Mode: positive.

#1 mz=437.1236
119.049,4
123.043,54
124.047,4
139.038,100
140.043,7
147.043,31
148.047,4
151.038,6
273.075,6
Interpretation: Ion C24H21O8+, likely [M+H]+ of C24H20O8; structure open. (p = 0.99). Retention time: 269 s.
Possible structures for C24H20O8 [M+H]+ (probability): O=C(C=Cc1ccc(O)cc1)OC1Cc2c(O)cc(O)cc2OC1c1ccc(O)c(O)c1 (in silico) (0.20); other (0.80)
Assigned peaks: m/z 119.049 C8H7O+; m/z 123.043 C7H7O2+; m/z 139.038 C7H7O3+; m/z 147.043 C9H7O2+; m/z 151.038 C8H7O3+; m/z 273.075 C15H13O5+

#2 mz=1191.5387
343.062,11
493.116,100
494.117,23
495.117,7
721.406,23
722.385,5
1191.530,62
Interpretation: Unassigned. Retention time: 390 s.

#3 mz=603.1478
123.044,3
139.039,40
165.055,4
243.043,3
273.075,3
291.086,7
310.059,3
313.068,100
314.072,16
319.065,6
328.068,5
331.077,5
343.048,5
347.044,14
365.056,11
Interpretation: Ion formula C30H28NaO12+; adduct and structure open. (p = 0.98). Retention time: 184 s.
Assigned peaks: m/z 139.039 C7H7O3+; m/z 291.086 C15H15O6+; m/z 319.065 C12H15O10+; m/z 331.077 C15H16NaO7+

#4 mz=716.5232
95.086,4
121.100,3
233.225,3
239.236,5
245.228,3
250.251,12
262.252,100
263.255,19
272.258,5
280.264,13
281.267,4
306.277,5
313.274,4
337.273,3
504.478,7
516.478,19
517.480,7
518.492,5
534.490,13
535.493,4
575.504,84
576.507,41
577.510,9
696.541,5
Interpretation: Lipid: PE 34:2 (C39H74NO8P, [M+H]+). Only the total of carbons and double bonds is known. Retention time: 599 s.
Assigned peaks: m/z 95.086 C7H11+; m/z 239.236 C16H31O+; m/z 250.251 C17H32N+; m/z 262.252 C18H32N+; m/z 272.258 C16H34NO2+; m/z 280.264 C18H34NO+; m/z 306.277 C20H36NO+; m/z 504.478 C33H62NO2+; m/z 516.478 C34H62NO2+; m/z 518.492 C34H64NO2+; m/z 575.504 C37H67O4+

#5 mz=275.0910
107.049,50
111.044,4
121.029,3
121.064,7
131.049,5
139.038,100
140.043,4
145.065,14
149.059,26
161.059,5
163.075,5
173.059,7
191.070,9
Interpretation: [M+H]+, C15H14O5, Oc1ccc(C2Oc3cc(O)cc(O)c3CC2O)cc1, Afzelechin [level 2]. Retention time: 206 s.
Assigned peaks: m/z 107.049 C7H7O+ hydroxybenzyl; m/z 111.044 C6H7O2+; m/z 121.064 C8H9O+; m/z 139.038 C7H7O3+; m/z 145.065 C10H9O+; m/z 149.059 C9H9O2+; m/z 161.059 C10H9O2+; m/z 163.075 C10H11O2+; m/z 173.059 C11H9O2+; m/z 191.070 C11H11O3+ (loss of C4H4O2)

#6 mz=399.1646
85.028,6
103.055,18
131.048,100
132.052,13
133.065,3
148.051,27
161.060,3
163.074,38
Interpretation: Ion C19H27O9+, likely [M+H]+ of C19H26O9; structure open. (p = 0.93). Retention time: 175 s.
Assigned peaks: m/z 85.028 C4H5O2+; m/z 103.055 C8H7+; m/z 131.048 C9H7O+; m/z 148.051 C9H8O2+•; m/z 163.074 C10H11O2+

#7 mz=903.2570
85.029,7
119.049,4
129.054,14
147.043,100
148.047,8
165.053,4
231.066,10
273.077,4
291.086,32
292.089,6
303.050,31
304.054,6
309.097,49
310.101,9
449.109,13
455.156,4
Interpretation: Ion formula C42H47O22+; adduct and structure open. Likely class: Flavonoids. (p = 0.99). Retention time: 263 s.
Assigned peaks: m/z 85.029 C4H5O2+; m/z 119.049 C8H7O+; m/z 129.054 C6H9O3+; m/z 147.043 C9H7O2+; m/z 231.066 C13H11O4+; m/z 291.086 C15H15O6+; m/z 303.050 C15H11O7+; m/z 309.097 C15H17O7+; m/z 449.109 C21H21O11+; m/z 455.156 C14H31O16+

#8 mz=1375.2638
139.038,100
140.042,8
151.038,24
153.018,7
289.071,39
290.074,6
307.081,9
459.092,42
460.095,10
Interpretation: Not annotated. Retention time: 190 s.

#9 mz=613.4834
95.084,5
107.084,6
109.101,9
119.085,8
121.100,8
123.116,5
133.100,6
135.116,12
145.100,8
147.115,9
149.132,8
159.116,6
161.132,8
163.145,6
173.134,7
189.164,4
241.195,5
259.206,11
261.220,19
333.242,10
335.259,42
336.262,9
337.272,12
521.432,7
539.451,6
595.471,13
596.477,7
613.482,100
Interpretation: Ion formula C39H65O5+; adduct and structure open. Likely class: Glycerolipids. (p = 1.00). Retention time: 573 s.
Assigned peaks: m/z 95.084 C7H11+; m/z 107.084 C8H11+; m/z 109.101 C8H13+; m/z 119.085 C9H11+; m/z 121.100 C9H13+; m/z 123.116 C9H15+; m/z 133.100 C10H13+; m/z 135.116 C10H15+; m/z 145.100 C11H13+; m/z 147.115 C11H15+; m/z 149.132 C11H17+; m/z 159.116 C12H15+; m/z 161.132 C12H17+; m/z 189.164 C14H21+; m/z 241.195 C18H25+; m/z 259.206 C18H27O+; m/z 261.220 C18H29O+; m/z 333.242 C21H33O3+; m/z 335.259 C21H35O3+; m/z 337.272 C21H37O3+; m/z 521.432 C36H57O2+ (loss of C3H8O3); m/z 595.471 C39H63O4+ (loss of H2O); m/z 596.477 C39H64O4+•; m/z 613.482 C39H65O5+ (precursor)

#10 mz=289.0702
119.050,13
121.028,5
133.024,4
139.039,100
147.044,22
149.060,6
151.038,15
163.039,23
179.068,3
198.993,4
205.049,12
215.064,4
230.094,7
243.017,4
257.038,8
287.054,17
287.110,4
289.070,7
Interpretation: Ion C15H13O6+, likely [M+H]+ of C15H12O6; structure open. (p = 0.96). Retention time: 249 s.
Possible structures (probability): Epigallocatechin, Oc1cc(O)c2c(c1)OC(c1cc(O)c(O)c(O)c1)C(O)C2 as [M+H-H2O]+ (0.13); 4-(5,7-dihydroxy-2H-chromen-3-yl)benzene-1,2,3-triol, Oc1cc(O)c2c(c1)OCC(c1ccc(O)c(O)c1O)=C2 as [M+H]+ (0.08); 2-(3,4-dihydroxyphenyl)-2H-chromene-3,5,7-triol, OC1=Cc2c(O)cc(O)cc2OC1c1ccc(O)c(O)c1 as [M+H]+ (0.08); Oc1cc(O)c2c(c1)OC(c1cc(O)c(O)c(O)c1)=CC2 as [M+H]+ (in silico) (0.04); other (0.67)
Assigned peaks: m/z 119.050 C8H7O+; m/z 121.028 C7H5O2+; m/z 139.039 C7H7O3+; m/z 147.044 C9H7O2+; m/z 149.060 C9H9O2+; m/z 151.038 C8H7O3+; m/z 163.039 C9H7O3+; m/z 205.049 C11H9O4+ (loss of C4H4O2); m/z 289.070 C15H13O6+ (precursor)

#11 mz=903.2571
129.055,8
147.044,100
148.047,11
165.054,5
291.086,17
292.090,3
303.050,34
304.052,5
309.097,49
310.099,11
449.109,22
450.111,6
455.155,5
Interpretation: Ion formula C42H47O22+; adduct and structure open. Likely class: Flavonoids. (p = 0.99). Retention time: 265 s.
Assigned peaks: m/z 129.055 C6H9O3+; m/z 147.044 C9H7O2+; m/z 165.054 C9H9O3+; m/z 291.086 C15H15O6+; m/z 303.050 C15H11O7+; m/z 309.097 C15H17O7+; m/z 449.109 C21H21O11+; m/z 455.155 C21H27O11+

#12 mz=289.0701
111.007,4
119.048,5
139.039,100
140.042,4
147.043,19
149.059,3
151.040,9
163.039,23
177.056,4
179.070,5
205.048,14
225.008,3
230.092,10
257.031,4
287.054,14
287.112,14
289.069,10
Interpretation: Ion C15H13O6+, likely [M+H]+ of C15H12O6; structure open. (p = 0.95). Retention time: 248 s.
Possible structures (probability): Epigallocatechin, Oc1cc(O)c2c(c1)OC(c1cc(O)c(O)c(O)c1)C(O)C2 as [M+H-H2O]+ (0.13); 4-(5,7-dihydroxy-2H-chromen-3-yl)benzene-1,2,3-triol, Oc1cc(O)c2c(c1)OCC(c1ccc(O)c(O)c1O)=C2 as [M+H]+ (0.08); 2-(3,4-dihydroxyphenyl)-2H-chromene-3,5,7-triol, OC1=Cc2c(O)cc(O)cc2OC1c1ccc(O)c(O)c1 as [M+H]+ (0.08); Oc1cc(O)c2c(c1)OC(c1cc(O)c(O)c(O)c1)=CC2 as [M+H]+ (in silico) (0.04); other (0.67)
Assigned peaks: m/z 119.048 C8H7O+; m/z 139.039 C7H7O3+; m/z 147.043 C9H7O2+; m/z 163.039 C9H7O3+; m/z 205.048 C11H9O4+ (loss of C4H4O2); m/z 289.069 C15H13O6+ (precursor)

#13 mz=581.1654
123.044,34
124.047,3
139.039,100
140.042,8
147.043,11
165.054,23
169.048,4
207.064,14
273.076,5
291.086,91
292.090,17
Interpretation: Ion formula C30H29O12+; adduct and structure open. Likely class: Flavonoids. (p = 1.00). Retention time: 185 s.
Assigned peaks: m/z 123.044 C7H7O2+; m/z 139.039 C7H7O3+; m/z 147.043 C9H7O2+; m/z 165.054 C9H9O3+; m/z 169.048 C8H9O4+; m/z 207.064 C11H11O4+; m/z 273.076 C15H13O5+; m/z 291.086 C15H15O6+

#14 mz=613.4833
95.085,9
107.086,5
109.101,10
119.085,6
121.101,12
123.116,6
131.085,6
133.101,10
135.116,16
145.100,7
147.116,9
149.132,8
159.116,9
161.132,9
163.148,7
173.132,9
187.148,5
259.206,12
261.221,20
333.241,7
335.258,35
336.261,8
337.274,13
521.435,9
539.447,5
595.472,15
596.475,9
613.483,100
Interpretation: Ion formula C39H65O5+; adduct and structure open. Likely class: Glycerolipids. (p = 1.00). Retention time: 607 s.
Assigned peaks: m/z 95.085 C7H11+; m/z 107.086 C8H11+; m/z 109.101 C8H13+; m/z 119.085 C9H11+; m/z 121.101 C9H13+; m/z 123.116 C9H15+; m/z 131.085 C10H11+; m/z 133.101 C10H13+; m/z 135.116 C10H15+; m/z 145.100 C11H13+; m/z 147.116 C11H15+; m/z 149.132 C11H17+; m/z 159.116 C12H15+; m/z 161.132 C12H17+; m/z 163.148 C12H19+; m/z 173.132 C13H17+; m/z 187.148 C14H19+; m/z 259.206 C18H27O+; m/z 261.221 C18H29O+; m/z 333.241 C21H33O3+; m/z 335.258 C21H35O3+; m/z 337.274 C21H37O3+; m/z 521.435 C36H57O2+ (loss of C3H8O3); m/z 539.447 C36H59O3+ (loss of C3H6O2); m/z 595.472 C39H63O4+ (loss of H2O); m/z 596.475 C39H64O4+•; m/z 613.483 C39H65O5+ (precursor)

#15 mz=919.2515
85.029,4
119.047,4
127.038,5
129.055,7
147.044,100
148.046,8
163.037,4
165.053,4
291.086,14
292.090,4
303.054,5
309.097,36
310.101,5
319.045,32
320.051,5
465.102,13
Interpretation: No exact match. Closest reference: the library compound, CC1OC(OC2C(Oc3c(-c4ccc(O)cc4)oc4cc(OC5OC(CO)C(O)C(OC6OC(CO)C(O)C(O)C6O)C5OC(=O)C=Cc5ccc(O)cc5)cc(O)c4c3=O)OC(CO)C(O)C2O)C(O)C(O)C1O ([M+H]+ 1065.3082), shifted by -146.0579 (-C6H10O4). (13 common, 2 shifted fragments) So [M+H]+ of C42H46O23. The formula is firmer than the structure. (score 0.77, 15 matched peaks). Retention time: 257 s.
Assigned peaks: m/z 85.029 C4H5O2+; m/z 127.038 C6H7O3+; m/z 129.055 C6H9O3+; m/z 147.044 C9H7O2+; m/z 291.086 C15H15O6+; m/z 303.054 C8H15O12+; m/z 309.097 C15H17O7+

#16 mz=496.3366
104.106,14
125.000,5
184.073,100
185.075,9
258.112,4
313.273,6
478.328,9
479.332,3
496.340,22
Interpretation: Fragments are those of a lysophosphatidylcholine. Mass fits LPC 16:0, C24H50NO7P, as [M+H]+. Retention time: 420 s.
Assigned peaks: m/z 104.106 C5H14NO+; m/z 125.000 C2H6O4P+; m/z 184.073 C5H15NO4P+; m/z 313.273 C19H37O3+; m/z 478.328 C24H49NO6P+ (loss of H2O); m/z 496.340 C24H51NO7P+ (precursor)

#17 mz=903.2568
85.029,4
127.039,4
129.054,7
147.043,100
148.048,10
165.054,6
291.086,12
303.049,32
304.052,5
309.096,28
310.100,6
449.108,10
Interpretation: Ion formula C42H47O22+; adduct and structure open. Likely class: Flavonoids. (p = 0.99). Retention time: 268 s.
Assigned peaks: m/z 129.054 C6H9O3+; m/z 147.043 C9H7O2+; m/z 165.054 C9H9O3+; m/z 291.086 C15H15O6+; m/z 303.049 C15H11O7+; m/z 309.096 C15H17O7+; m/z 449.108 C21H21O11+

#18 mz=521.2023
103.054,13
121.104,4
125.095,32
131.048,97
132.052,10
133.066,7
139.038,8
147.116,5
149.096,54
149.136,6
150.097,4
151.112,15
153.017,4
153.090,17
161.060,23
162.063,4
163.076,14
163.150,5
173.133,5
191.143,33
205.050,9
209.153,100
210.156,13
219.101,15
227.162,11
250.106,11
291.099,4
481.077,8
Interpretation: Ion formula C26H33O11+; adduct and structure open. (p = 0.94). Retention time: 198 s.
Assigned peaks: m/z 103.054 C8H7+; m/z 125.095 C8H13O+; m/z 131.048 C9H7O+; m/z 139.038 C7H7O3+; m/z 147.116 C11H15+; m/z 149.096 C10H13O+; m/z 153.090 C9H13O2+; m/z 161.060 C10H9O2+; m/z 173.133 C13H17+; m/z 191.143 C13H19O+; m/z 209.153 C13H21O2+; m/z 219.101 C13H15O3+

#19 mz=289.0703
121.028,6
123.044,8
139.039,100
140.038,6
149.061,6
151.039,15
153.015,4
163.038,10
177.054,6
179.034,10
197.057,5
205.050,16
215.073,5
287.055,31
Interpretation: Ion formula C15H13O6+; adduct and structure open. Likely class: Flavonoids. (p = 1.00). Retention time: 229 s.
Possible structures (probability): Epigallocatechin, Oc1cc(O)c2c(c1)OC(c1cc(O)c(O)c(O)c1)C(O)C2 as [M+H-H2O]+ (0.30); O=C1C=CC(C2Oc3cc(O)cc(O)c3CC2O)=CC1=O as [M+H]+ (0.05); other (0.65)
Assigned peaks: m/z 121.028 C7H5O2+; m/z 123.044 C7H7O2+; m/z 139.039 C7H7O3+; m/z 151.039 C8H7O3+; m/z 163.038 C9H7O3+; m/z 177.054 C10H9O3+; m/z 179.034 C9H7O4+

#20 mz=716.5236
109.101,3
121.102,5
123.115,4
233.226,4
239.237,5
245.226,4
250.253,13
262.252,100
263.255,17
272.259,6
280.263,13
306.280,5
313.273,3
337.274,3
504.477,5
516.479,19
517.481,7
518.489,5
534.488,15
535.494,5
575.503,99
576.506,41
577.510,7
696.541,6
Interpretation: Fragments are those of a phosphatidylethanolamine. Mass fits PE 34:2, C39H74NO8P, as [M+H]+. Sum composition; the individual chains are not resolved. Retention time: 597 s.
Assigned peaks: m/z 233.226 C17H29+; m/z 239.237 C16H31O+; m/z 245.226 C18H29+; m/z 250.253 C17H32N+; m/z 262.252 C18H32N+; m/z 272.259 C16H34NO2+; m/z 280.263 C18H34NO+; m/z 306.280 C20H36NO+; m/z 504.477 C33H62NO2+; m/z 516.479 C34H62NO2+; m/z 518.489 C34H64NO2+; m/z 534.488 C34H64NO3+; m/z 575.503 C37H67O4+

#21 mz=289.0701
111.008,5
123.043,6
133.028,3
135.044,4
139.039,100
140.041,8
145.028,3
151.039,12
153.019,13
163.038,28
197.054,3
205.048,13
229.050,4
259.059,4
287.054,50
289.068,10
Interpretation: Ion formula C15H13O6+; adduct and structure open. Likely class: Flavonoids. (p = 1.00). Retention time: 232 s.
Possible structures (probability): Epigallocatechin, Oc1cc(O)c2c(c1)OC(c1cc(O)c(O)c(O)c1)C(O)C2 as [M+H-H2O]+ (0.30); O=C1C=CC(C2Oc3cc(O)cc(O)c3CC2O)=CC1=O as [M+H]+ (0.05); other (0.65)
Assigned peaks: m/z 139.039 C7H7O3+; m/z 151.039 C8H7O3+; m/z 163.038 C9H7O3+; m/z 205.048 C11H9O4+ (loss of C4H4O2); m/z 229.050 C13H9O4+ (loss of C2H4O2); m/z 259.059 C14H11O5+ (loss of CH2O); m/z 289.068 C15H13O6+ (precursor)

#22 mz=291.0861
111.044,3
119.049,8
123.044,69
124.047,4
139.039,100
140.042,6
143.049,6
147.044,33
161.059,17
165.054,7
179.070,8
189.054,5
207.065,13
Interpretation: [M+H]+, C15H14O6, Oc1cc(O)c2c(c1)OC(c1ccc(O)c(O)c1)C(O)C2, epicatechin [level 2] Alternative with the same formula: 3`,4,4`,5,7-Pentahydroxyflavan (Oc1cc(O)c2c(c1)OC(c1ccc(O)c(O)c1)CC2O). Belongs to Flavonoids. Retention time: 183 s.
Assigned peaks: m/z 111.044 C6H7O2+; m/z 119.049 C8H7O+; m/z 123.044 C7H7O2+; m/z 139.039 C7H7O3+; m/z 143.049 C10H7O+; m/z 147.044 C9H7O2+; m/z 161.059 C10H9O2+; m/z 165.054 C9H9O3+; m/z 179.070 C10H11O3+; m/z 189.054 C11H9O3+; m/z 207.065 C11H11O4+ (loss of C4H4O2)

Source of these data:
Species: Camellia sinensis
Mass spectrometer: maXis
Brand: Lipton
Extract: ethanol-water (19:1)
Material: dry tea leaves
Method: C18 RP-UHPLC, maXis Impact HD, ESI positive
Strain: Green tea
Treatment: no brewing (dry leaves)
Dataset: Sytem wide MS class 2018 Food group 5 tea
